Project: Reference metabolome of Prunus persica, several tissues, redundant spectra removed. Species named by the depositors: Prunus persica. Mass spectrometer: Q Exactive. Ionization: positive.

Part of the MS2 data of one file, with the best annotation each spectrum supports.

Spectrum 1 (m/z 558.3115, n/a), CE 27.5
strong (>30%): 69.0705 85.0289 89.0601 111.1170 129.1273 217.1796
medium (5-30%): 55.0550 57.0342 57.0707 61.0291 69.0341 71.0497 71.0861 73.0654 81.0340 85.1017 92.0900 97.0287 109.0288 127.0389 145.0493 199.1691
C24H48NO13+; most likely C24H44O13 as [M+NH4]+. No structure assigned.

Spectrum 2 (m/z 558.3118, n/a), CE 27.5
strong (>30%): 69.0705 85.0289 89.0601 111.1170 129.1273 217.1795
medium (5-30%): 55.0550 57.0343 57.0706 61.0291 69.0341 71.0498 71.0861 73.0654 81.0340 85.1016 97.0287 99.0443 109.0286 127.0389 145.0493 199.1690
C24H48NO13+; most likely C24H44O13 as [M+NH4]+. No structure assigned.

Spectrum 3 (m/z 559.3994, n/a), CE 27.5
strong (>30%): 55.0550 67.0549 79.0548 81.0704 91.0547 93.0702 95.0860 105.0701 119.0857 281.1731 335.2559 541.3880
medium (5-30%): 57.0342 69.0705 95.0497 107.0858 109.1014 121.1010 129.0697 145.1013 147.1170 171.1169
Tentative composition C34H55O6+.

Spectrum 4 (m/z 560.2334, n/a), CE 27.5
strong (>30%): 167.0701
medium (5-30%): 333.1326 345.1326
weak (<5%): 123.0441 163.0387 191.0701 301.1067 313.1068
C25H38NO13+; most likely C25H34O13 as [M+NH4]+. No structure assigned.

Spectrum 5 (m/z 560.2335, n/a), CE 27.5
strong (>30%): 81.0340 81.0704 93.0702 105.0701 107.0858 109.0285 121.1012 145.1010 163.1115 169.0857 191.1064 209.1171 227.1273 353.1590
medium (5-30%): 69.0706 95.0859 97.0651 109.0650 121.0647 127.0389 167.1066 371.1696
C25H38NO13+; most likely C25H34O13 as [M+NH4]+. No structure assigned.

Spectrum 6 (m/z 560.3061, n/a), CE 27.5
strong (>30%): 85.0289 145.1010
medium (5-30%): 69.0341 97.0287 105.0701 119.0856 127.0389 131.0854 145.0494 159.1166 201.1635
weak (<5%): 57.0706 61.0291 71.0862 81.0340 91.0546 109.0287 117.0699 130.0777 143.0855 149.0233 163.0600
C27H46NO11+; most likely C27H42O11 as [M+NH4]+. No structure assigned.

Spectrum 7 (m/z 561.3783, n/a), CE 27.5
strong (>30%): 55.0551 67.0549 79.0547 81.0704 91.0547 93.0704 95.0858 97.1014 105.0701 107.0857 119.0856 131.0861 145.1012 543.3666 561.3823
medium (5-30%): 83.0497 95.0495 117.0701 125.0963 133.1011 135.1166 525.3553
Composition C33H53O7+; not identified further.

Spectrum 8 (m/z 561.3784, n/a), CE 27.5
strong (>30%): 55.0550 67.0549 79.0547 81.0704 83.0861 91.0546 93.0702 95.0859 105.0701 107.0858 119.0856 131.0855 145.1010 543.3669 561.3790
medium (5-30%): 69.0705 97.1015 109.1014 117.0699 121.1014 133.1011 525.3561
Composition C33H53O7+; not identified further.

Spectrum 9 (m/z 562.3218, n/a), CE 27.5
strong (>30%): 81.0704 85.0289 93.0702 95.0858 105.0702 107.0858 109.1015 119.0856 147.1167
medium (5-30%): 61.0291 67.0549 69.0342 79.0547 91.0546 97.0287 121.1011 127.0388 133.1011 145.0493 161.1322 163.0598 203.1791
C27H48NO11+; most likely C27H44O11 as [M+NH4]+. No structure assigned.

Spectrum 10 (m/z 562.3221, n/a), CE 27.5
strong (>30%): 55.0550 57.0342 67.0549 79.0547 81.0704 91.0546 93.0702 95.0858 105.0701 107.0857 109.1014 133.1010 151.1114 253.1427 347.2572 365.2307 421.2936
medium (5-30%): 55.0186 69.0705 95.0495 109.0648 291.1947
C27H48NO11+; most likely C27H44O11 as [M+NH4]+. No structure assigned.

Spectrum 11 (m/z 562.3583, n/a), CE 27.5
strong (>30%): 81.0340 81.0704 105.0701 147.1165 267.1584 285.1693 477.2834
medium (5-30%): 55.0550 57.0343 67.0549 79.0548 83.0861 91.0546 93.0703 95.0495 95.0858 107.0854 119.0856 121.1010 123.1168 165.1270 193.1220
C28H52NO10+; most likely C28H48O10 as [M+NH4]+. No structure assigned.

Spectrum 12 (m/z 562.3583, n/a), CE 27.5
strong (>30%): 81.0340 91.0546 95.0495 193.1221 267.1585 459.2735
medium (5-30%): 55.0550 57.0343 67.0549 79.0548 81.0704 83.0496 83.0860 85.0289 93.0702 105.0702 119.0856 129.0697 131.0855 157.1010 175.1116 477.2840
C28H52NO10+; most likely C28H48O10 as [M+NH4]+. No structure assigned.

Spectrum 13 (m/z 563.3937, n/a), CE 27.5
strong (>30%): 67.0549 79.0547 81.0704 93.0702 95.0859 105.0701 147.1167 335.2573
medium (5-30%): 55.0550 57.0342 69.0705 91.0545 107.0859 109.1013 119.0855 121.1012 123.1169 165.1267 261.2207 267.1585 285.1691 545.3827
Composition C33H55O7+; not identified further.

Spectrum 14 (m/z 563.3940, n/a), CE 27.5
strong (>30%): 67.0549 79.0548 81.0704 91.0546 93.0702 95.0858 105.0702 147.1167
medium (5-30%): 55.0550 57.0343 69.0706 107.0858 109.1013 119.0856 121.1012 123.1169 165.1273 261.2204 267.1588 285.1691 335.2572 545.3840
Composition C33H55O7+; not identified further.

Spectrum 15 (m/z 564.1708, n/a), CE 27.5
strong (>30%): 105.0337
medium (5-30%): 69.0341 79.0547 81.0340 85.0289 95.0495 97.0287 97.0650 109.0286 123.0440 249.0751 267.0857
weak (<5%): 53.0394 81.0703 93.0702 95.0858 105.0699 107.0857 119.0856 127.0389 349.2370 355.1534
Level 3: related to the [M+NH4]+ ion of Benzoyloxypaeoniflorin, CC12CC3(O)OC(O1)C1(COC(=O)c4ccc(O)cc4)C3CC21OC1OC(COC(=O)c2ccccc2)C(O)C(O)C1O, with -C4H6 (-54.0470 Da). Ion C26H30NO13+, neutral C26H26O13. The link is tentative.

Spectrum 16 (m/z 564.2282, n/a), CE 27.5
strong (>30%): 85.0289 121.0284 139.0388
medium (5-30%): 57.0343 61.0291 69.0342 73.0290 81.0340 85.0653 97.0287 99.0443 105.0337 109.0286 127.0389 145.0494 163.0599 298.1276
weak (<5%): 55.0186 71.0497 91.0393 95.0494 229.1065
C24H38NO14+ fits the precursor and fragments; [M+NH4]+ of C24H34O14. Structure not assigned.

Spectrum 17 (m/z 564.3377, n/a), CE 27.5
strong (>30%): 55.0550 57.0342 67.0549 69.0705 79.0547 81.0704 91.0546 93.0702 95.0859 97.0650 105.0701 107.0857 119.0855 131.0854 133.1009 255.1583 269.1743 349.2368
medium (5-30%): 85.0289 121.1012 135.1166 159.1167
C27H50NO11+; most likely C27H46O11 as [M+NH4]+. No structure assigned.

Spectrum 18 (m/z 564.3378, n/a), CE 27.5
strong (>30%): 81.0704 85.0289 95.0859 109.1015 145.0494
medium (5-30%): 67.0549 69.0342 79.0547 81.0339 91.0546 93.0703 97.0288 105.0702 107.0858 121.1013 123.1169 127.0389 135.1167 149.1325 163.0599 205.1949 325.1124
C27H50NO11+; most likely C27H46O11 as [M+NH4]+. No structure assigned.
Structure candidates for C27H46O11 [M+NH4]+, most likely first: CC(C)=CCCC(C)=CCCC(C)=CCOC1OC(CO)C(OC2OC(CO)C(O)C(O)C2O)C(O)C1O, p=15%; CC(C)=CCCC(C)=CCCC(C)=CCOC1OC(COC2OC(CO)C(O)C(O)C2O)C(O)C(O)C1O (in silico), p=4%; other, p=81%

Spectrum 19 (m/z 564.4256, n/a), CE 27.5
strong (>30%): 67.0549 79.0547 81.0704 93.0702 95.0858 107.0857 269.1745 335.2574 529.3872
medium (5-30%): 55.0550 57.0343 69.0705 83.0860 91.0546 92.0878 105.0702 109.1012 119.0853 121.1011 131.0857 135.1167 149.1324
C33H58NO6+; most likely C33H54O6 as [M+NH4]+. No structure assigned.

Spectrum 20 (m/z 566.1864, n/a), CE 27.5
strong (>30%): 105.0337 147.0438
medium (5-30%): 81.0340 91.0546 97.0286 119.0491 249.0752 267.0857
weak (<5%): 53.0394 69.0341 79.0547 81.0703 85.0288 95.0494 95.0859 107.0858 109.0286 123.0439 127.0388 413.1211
C26H32NO13+; most likely C26H28O13 as [M+NH4]+. No structure assigned.

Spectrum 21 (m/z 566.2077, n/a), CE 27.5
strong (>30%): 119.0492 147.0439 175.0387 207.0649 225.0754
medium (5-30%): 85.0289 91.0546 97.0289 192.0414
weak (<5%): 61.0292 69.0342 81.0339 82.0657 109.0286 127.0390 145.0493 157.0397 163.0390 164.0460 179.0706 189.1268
C23H36NO15+; most likely C23H32O15 as [M+NH4]+. No structure assigned.

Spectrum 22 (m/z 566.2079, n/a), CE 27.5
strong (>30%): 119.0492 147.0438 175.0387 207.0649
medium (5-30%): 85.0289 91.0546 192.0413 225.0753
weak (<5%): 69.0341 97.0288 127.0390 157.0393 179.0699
C23H36NO15+; most likely C23H32O15 as [M+NH4]+. No structure assigned. Class: Cinnamic acids and derivatives.

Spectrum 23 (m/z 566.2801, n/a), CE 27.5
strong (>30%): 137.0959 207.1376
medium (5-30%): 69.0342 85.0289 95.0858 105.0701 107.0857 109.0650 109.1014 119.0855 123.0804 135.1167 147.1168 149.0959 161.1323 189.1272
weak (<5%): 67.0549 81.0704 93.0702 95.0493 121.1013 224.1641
C25H44NO13+; most likely C25H40O13 as [M+NH4]+. No structure assigned.

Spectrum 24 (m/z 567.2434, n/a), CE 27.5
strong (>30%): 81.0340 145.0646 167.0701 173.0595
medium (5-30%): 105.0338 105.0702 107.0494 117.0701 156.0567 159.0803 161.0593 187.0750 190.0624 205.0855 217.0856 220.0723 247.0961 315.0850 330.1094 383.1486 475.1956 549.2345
C28H39O12+; most likely C28H38O12 as [M+H]+. No structure assigned.
Structure candidates for C28H38O12 [M+H]+, most likely first: COc1cc(C2OCC3C(c4cc(OC)c(OC(CO)CO)c(OC)c4)OCC23)cc(OC)c1OC(CO)CO (in silico), p=12%; other, p=88%

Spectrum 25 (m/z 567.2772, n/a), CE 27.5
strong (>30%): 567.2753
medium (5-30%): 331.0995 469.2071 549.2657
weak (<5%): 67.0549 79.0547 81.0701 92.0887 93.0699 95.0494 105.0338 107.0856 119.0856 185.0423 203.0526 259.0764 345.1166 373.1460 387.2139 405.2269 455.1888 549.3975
C27H44NaO11+; most likely C27H44O11 as [M+Na]+. No structure assigned.
